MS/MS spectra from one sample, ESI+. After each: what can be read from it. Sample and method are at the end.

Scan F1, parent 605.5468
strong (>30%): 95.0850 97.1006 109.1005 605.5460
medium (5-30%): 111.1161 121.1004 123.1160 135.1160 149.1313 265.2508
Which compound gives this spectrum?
Ion C39H73O4+, likely [M+H-H2O]+ of C39H74O5; structure open. Estimated probability 0.95. Elutes at 31.1 min.
Peaks: m/z 95.0850 C7H11+ | m/z 97.1006 C7H13+ | m/z 109.1005 C8H13+ | m/z 111.1161 C8H15+ | m/z 121.1004 C9H13+ | m/z 123.1160 C9H15+ | m/z 135.1160 C10H15+ | m/z 149.1313 C11H17+ | m/z 265.2508 C18H33O+ | m/z 605.5460 C39H73O4+ (precursor)

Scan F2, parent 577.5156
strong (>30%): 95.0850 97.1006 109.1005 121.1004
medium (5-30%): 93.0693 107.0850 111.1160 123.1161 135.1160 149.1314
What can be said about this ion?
Composition C37H69O4+; not identified further. Likely class: Glycerolipids. Estimated probability 1.00. Elutes at 31.1 min.
Peaks: m/z 93.0693 C7H9+ | m/z 95.0850 C7H11+ | m/z 97.1006 C7H13+ | m/z 107.0850 C8H11+ | m/z 109.1005 C8H13+ | m/z 111.1160 C8H15+ | m/z 121.1004 C9H13+ | m/z 123.1161 C9H15+ | m/z 135.1160 C10H15+ | m/z 149.1314 C11H17+

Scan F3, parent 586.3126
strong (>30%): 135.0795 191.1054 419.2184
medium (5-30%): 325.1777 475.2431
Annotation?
Ion C36H44NO6+, likely [M+NH4]+ of C36H40O6; structure open. Likely class: Benzene and substituted derivatives. Estimated probability 0.99. Elutes at 12.2 min.
Structure candidates for C36H40O6 [M+NH4]+, most likely first: CC(C)(c1ccc(O)cc1)c1ccc(OCC(O)COc2ccc(C(C)(C)c3ccc(OCC4CO4)cc3)cc2)cc1 0.56 | CC1(C)c2ccc(cc2)OCC(O)COc2ccc(cc2)C(C)(C)c2ccc(cc2)OCC(O)COc2ccc1cc2 0.12 | none of these 0.32
Peaks: m/z 135.0795 C9H11O+ | m/z 191.1054 C12H15O2+ | m/z 325.1777 C21H25O3+ | m/z 419.2184 C27H31O4+ (loss of C9H13NO2) | m/z 475.2431 C30H35O5+ (loss of C6H9NO)

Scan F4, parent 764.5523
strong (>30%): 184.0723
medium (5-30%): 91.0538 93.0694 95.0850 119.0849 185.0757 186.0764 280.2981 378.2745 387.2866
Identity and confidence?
Lipid: PC O-36:6 (C44H78NO7P, [M+H]+). Only the total of carbons and double bonds is known. Elutes at 46.6 min.
Peaks: m/z 91.0538 C7H7+ | m/z 93.0694 C7H9+ | m/z 95.0850 C7H11+ | m/z 119.0849 C9H11+ | m/z 184.0723 C5H15NO4P+ | m/z 280.2981 C19H38N+ | m/z 387.2866 C25H39O3+

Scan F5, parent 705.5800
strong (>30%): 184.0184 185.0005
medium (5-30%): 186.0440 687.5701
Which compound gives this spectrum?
Unknown. Elutes at 37.6 min.

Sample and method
Organism: Homo sapiens
Instrument: LTQ Orbitrap Velos
Preparation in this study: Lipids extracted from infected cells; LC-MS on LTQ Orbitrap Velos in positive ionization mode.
Treatment: icSARS-CoV delta ORF6 mutant infection
Method: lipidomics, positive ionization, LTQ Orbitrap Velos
Dose: MOI 5
Strain: 2B4
Time: 36 h post-infection
Material: cells
Project: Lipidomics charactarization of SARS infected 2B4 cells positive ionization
Keywords: proteomics
Repository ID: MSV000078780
